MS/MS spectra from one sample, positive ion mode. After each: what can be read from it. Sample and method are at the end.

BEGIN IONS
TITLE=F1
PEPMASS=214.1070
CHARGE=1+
57.0701 12 C4H9+
84.0806 13 C5H10N+
85.0647 7 C5H9O+
86.0963 8 C5H12N+
125.0958 5 C8H13O+ (loss of C2H3NO3)
126.0911 12 C7H12NO+ (loss of C3H4O3)
133.0646 10 C9H9O+ (loss of CH7NO3)
135.0439 9 C8H7O2+ (loss of C2H9NO2)
149.0594 67 C9H9O2+ (loss of CH7NO2)
168.1015 22 C9H14NO2+ (loss of CH2O2)
172.0965 100 C8H14NO3+ (loss of C2H2O)
173.0594 5
179.0699 49 C10H11O3+ (loss of H2O + NH3)
214.1070 57 C10H16NO4+ (precursor)
END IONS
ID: Ion C10H16NO4+, likely [M+H]+ of C10H15NO4; structure open. It comes off at 1.9 min.

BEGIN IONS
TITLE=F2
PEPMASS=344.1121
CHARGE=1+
223.0749 42 C15H11O2+
238.9632 35
239.0696 14 C15H11O3+
241.0853 14 C15H13O3+
256.0963 24 C15H14NO3+ (loss of C3H4O3)
256.9737 34
257.0792 15
267.0646 34 C16H11O4+ (loss of C2H7NO2)
280.9736 21
284.0910 100 C16H14NO4+ (loss of C2H4O2)
298.9841 40
299.0906 20 C17H15O5+ (loss of CH3NO)
303.9894 47
322.0000 25
END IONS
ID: Ion formula C18H18NO6+; adduct and structure open. It comes off at 1.7 min.

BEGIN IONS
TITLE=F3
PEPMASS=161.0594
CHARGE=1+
57.0701 1
79.0541 2 C6H7+ (loss of C4H2O2)
86.0962 1
91.0540 11 C7H7+ (loss of C3H2O2)
103.0540 2 C8H7+ (loss of C2H2O2)
105.0697 14 C8H9+ (loss of C2O2)
106.0729 1
118.0649 2
121.0645 1
123.0802 3
133.0645 9 C9H9O+ (loss of CO)
144.0441 1
149.0595 1
161.0593 100 C10H9O2+ (precursor)
END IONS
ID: Ion formula C10H9O2+; adduct and structure open. It comes off at 1.9 min.

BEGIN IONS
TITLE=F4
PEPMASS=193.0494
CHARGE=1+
119.0490 4 C8H7O+ (loss of C2H2O3)
137.0834 3
147.0438 100 C9H7O2+ (loss of CH2O2)
148.0471 5
149.0594 4
151.0387 17 C8H7O3+ (loss of C2H2O)
165.0544 4 C9H9O3+ (loss of CO)
174.0547 4
174.1275 6
193.0493 34 C10H9O4+ (precursor)
END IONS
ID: Ion formula C10H9O4+; adduct and structure open. It comes off at 1.7 min.

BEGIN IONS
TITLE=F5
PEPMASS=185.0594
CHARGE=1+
81.0698 4
121.1010 4
128.0618 7
129.0697 17 C10H9+ (loss of C2O2)
157.0646 72 C11H9O+ (loss of CO)
158.0679 5
167.1064 3
185.0594 100 C12H9O2+ (precursor)
END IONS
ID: Ion formula C12H9O2+; adduct and structure open. It comes off at 1.9 min.

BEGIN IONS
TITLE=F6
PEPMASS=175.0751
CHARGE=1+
119.0854 2 C9H11+ (loss of C2O2)
129.0698 2 C10H9+ (loss of CH2O2)
147.0802 40 C10H11O+ (loss of CO)
148.0835 3
157.0645 7 C11H9O+ (loss of H2O)
160.0515 14 C10H8O2+•
175.0750 100 C11H11O2+ (precursor)
END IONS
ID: Ion formula C11H11O2+; adduct and structure open. It comes off at 1.9 min.

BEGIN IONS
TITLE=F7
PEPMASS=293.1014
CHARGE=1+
95.0602 9
96.0633 4
188.0699 6
201.0905 7 C13H13O2+ (loss of C2H4O4)
209.0185 6
213.0908 6 C14H13O2+ (loss of CH4O4)
229.0855 22 C14H13O3+ (loss of CH2O2 + H2O)
231.1010 5 C14H15O3+ (loss of CH2O3)
231.1683 6
239.0695 6 C15H11O3+ (loss of 3 H2O)
257.0803 100 C15H13O4+ (loss of 2 H2O)
258.0839 8
275.0908 34 C15H15O5+ (loss of H2O)
293.1014 7 C15H17O6+ (precursor)
END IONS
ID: [M+H]+ of C15H16O6. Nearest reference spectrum Altenuene, COc1cc(O)c2c(c1)C1=CC(O)C(O)CC1(C)OC2=O; the fit is partial, so an isomer is as likely. Compound class: Organoheterocyclic compounds > Benzopyrans. It comes off at 1.5 min.

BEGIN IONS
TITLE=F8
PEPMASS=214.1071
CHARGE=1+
57.0701 11 C4H9+
84.0806 7 C5H10N+
85.0646 7 C5H9O+
86.0962 8 C5H12N+
125.0958 13 C8H13O+ (loss of C2H3NO3)
126.0910 7 C7H12NO+ (loss of C3H4O3)
135.0438 24 C8H7O2+ (loss of C2H9NO2)
153.0907 9 C9H13O2+ (loss of CH3NO2)
154.0318 6
168.1015 28 C9H14NO2+ (loss of CH2O2)
172.0425 11
172.0964 100 C8H14NO3+ (loss of C2H2O)
196.0965 10 C10H14NO3+ (loss of H2O)
214.1070 62 C10H16NO4+ (precursor)
END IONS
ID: Ion formula C10H16NO4+; adduct and structure open. It comes off at 1.5 min.

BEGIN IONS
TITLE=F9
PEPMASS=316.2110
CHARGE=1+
62.0602 6 C2H8NO+
81.0697 5 C6H9+
102.0912 100 C5H12NO+
115.0387 4 C5H7O3+
123.1166 22 C9H15+
128.1067 4
316.2110 64 C16H30NO5+ (precursor)
END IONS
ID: Ion C16H30NO5+, likely [M+H]+ of C16H29NO5; structure open. Class: Fatty Acyls. It comes off at 2.0 min.
Ranked candidates for C16H29NO5 [M+H]+: COC(=O)CCC(=O)OCCN1C(C)(C)CC(O)CC1(C)C, p=0.11; CC1(C)CC(OC(=O)CCCC(=O)O)CC(C)(C)N1CCO (in silico), p=0.03; COC(=O)CCC(=O)OC1CC(C)(C)N(CCO)C(C)(C)C1 (in silico), p=0.03; something else, p=0.83

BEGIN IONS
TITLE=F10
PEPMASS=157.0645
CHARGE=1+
58.0653 3
69.0698 3
86.0962 2
93.0697 2
95.0854 2
97.0283 2
97.0646 4
111.0803 3
128.0618 14 C10H8+•
128.1067 3
129.0697 18 C10H9+ (loss of CO)
139.0751 4
145.0645 2
157.0645 100 C11H9O+ (precursor)
END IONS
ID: Ion formula C11H9O+; adduct and structure open. It comes off at 2.0 min.

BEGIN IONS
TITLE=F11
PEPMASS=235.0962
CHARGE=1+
147.0438 12 C9H7O2+ (loss of C4H8O2)
161.0958 18 C11H13O+ (loss of C2H2O3)
174.0672 10 C11H10O2+•
175.0750 34 C11H11O2+ (loss of C2H4O2)
176.0338 28
185.0595 15 C12H9O2+ (loss of CH6O2)
189.0906 48 C12H13O2+ (loss of CH2O2)
191.0700 28 C11H11O3+ (loss of C2H4O)
207.0646 19 C11H11O4+ (loss of C2H4)
211.9407 9
217.0495 10
217.0852 100 C13H13O3+ (loss of H2O)
218.0790 24
235.0966 66 C13H15O4+ (precursor)
END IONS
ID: Ion C13H15O4+, likely [M+H]+ of C13H14O4; structure open. It comes off at 1.5 min.

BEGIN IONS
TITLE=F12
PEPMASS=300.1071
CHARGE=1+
69.0334 7 C4H5O+
85.0283 51 C4H5O2+
97.0282 12 C5H5O2+
120.0442 100 C7H6NO+
127.0387 15 C6H7O3+
134.0598 6 C8H8NO+
138.0547 85 C7H8NO2+
145.0493 7 C6H9O4+
162.0546 13 C9H8NO2+
180.0652 9 C9H10NO3+
198.0546 27 C12H8NO2+
228.0652 6 C13H10NO3+ (loss of H8O4)
246.0756 6 C13H12NO4+ (loss of 3 H2O)
264.0863 17 C13H14NO5+ (loss of 2 H2O)
END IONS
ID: Ion C13H18NO7+, likely [M+H]+ of C13H17NO7; structure open. It comes off at 1.9 min.
Ranked candidates for C13H17NO7 [M+H]+: O=C(O)c1ccccc1NC1OC(CO)C(O)C(O)C1O, p=0.36; anthraniloyl-O-glucose, Nc1ccccc1C(=O)OC1OC(CO)C(O)C(O)C1O, p=0.05; something else, p=0.59

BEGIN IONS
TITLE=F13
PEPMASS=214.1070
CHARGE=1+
57.0701 12 C4H9+
84.0807 12 C5H10N+
85.0646 7 C5H9O+
86.0963 8 C5H12N+
125.0959 12 C8H13O+ (loss of C2H3NO3)
126.0911 9 C7H12NO+ (loss of C3H4O3)
135.0438 29 C8H7O2+ (loss of C2H9NO2)
153.0907 8 C9H13O2+ (loss of CH3NO2)
154.0855 5 C8H12NO2+ (loss of C2H4O2)
168.1016 34 C9H14NO2+ (loss of CH2O2)
172.0965 100 C8H14NO3+ (loss of C2H2O)
173.1001 5
196.0965 9 C10H14NO3+ (loss of H2O)
214.1072 61 C10H16NO4+ (precursor)
END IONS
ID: Ion formula C10H16NO4+; adduct and structure open. It comes off at 1.7 min.

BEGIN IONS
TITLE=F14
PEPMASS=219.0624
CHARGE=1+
133.0646 5 C9H9O+ (loss of CH3NaO3)
149.0594 16 C9H9O2+ (loss of CH3NaO2)
179.0697 4 C10H11O3+ (loss of HNaO)
201.0519 88 C10H10NaO3+ (loss of H2O)
202.0552 3
219.0623 100 C10H12NaO4+ (precursor)
END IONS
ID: Ion C10H12NaO4+, likely [M+Na]+ of C10H12O4; structure open. It comes off at 2.0 min.

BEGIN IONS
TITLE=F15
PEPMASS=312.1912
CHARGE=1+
70.0651 77 C4H8N+
72.0807 22 C4H10N+
84.0442 5 C4H6NO+
116.0704 36 C5H10NO2+
152.1066 11 C9H14NO+
157.0968 6 C7H13N2O2+
169.1331 5 C9H17N2O+
197.1281 30 C10H17N2O2+
249.1592 59 C14H21N2O2+ (loss of CH5NO2)
250.1626 5
251.1748 13 C14H23N2O2+ (loss of CH3NO2)
268.2013 6 C14H26N3O2+ (loss of CO2)
294.1805 41 C15H24N3O3+ (loss of H2O)
312.1910 100 C15H26N3O4+ (precursor)
END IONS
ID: Tentative composition C15H26N3O4+. It comes off at 1.6 min.

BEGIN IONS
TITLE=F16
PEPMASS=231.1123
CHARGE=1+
86.0963 14
126.0912 13
128.1068 13
130.0650 18 C9H8N+
135.0439 19
146.0598 9 C9H8NO+ (loss of C4H7NO)
158.0961 100 C11H12N+ (loss of C2H3NO2)
168.0806 15 C12H10N+ (loss of CH5NO2)
172.0965 11
188.0704 34 C11H10NO2+ (loss of C2H5N)
190.1071 13
213.1024 20
214.0859 37 C13H12NO2+ (loss of NH3)
231.1131 78 C13H15N2O2+ (precursor)
END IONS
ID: [M+H]+ of C13H14N2O2. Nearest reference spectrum Tetrahydroharman-3-carboxylic acid, CC1NC(C(=O)O)Cc2c1[nH]c1ccccc21; the fit is partial, so an isomer is as likely. (Alkaloids and derivatives / Harmala alkaloids). It comes off at 1.7 min.

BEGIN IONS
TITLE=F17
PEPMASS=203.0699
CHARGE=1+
129.0697 3
157.0645 19 C11H9O+ (loss of CH2O2)
185.0594 100 C12H9O2+ (loss of H2O)
186.0627 8
203.0699 27 C12H11O3+ (precursor)
END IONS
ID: Ion formula C12H11O3+; adduct and structure open. It comes off at 1.9 min.

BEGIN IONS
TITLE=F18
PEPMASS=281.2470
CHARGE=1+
55.0545 32
57.0701 36 C4H9+
67.0543 29 C5H7+
69.0699 100 C5H9+
81.0698 61 C6H9+
83.0854 95 C6H11+
95.0854 61 C7H11+
97.1011 94 C7H13+
109.1011 45 C8H13+
111.1167 49 C8H15+
133.1010 37 C10H13+
147.1167 33 C11H15+
245.2260 69 C18H29+ (loss of 2 H2O)
263.2365 56 C18H31O+ (loss of H2O)
END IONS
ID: [M+H]+ of FA 18:2, C18H32O2; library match, given at the level the spectrum supports. Belongs to fatty acid. It comes off at 1.7 min.

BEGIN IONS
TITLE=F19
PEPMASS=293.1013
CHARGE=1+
95.0603 3
114.0548 7
185.0599 3
201.0909 7 C13H13O2+ (loss of C2H4O4)
209.0186 6
211.0752 4 C14H11O2+ (loss of CH6O4)
213.0906 6 C14H13O2+ (loss of CH4O4)
229.0856 23 C14H13O3+ (loss of CH2O2 + H2O)
231.1013 5 C14H15O3+ (loss of CH2O3)
239.0698 6 C15H11O3+ (loss of 3 H2O)
257.0804 100 C15H13O4+ (loss of 2 H2O)
258.0840 7
275.0910 34 C15H15O5+ (loss of H2O)
293.1007 9 C15H17O6+ (precursor)
END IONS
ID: Level 3: C15H16O6 | [M+H]+ | Altenuene or isomer | COc1cc(O)c2c(c1)C1=CC(O)C(O)CC1(C)OC2=O. (Organoheterocyclic compounds / Benzopyrans). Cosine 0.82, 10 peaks. It comes off at 1.7 min.

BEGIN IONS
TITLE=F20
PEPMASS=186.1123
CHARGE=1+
57.0701 100 C4H9+
81.0698 12 C6H9+
85.0283 52 C4H5O2+
85.0646 11 C5H9O+
102.0548 92 C4H8NO2+ (loss of C5H8O)
102.0912 96 C5H12NO+ (loss of C4H4O2)
121.0044 14
121.1010 9
123.0803 7 C8H11O+ (loss of CH5NO2)
131.0852 7
145.0645 24
151.0149 18
159.0801 25
170.0267 7
END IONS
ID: Ion formula C9H16NO3+; adduct and structure open. It comes off at 1.5 min.

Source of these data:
Sample origin: Alternaria
Mass spectrometer: Q Exactive
This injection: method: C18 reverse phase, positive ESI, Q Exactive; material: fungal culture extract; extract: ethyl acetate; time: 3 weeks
Dataset: Chemical and Genetic Fungal Diversity
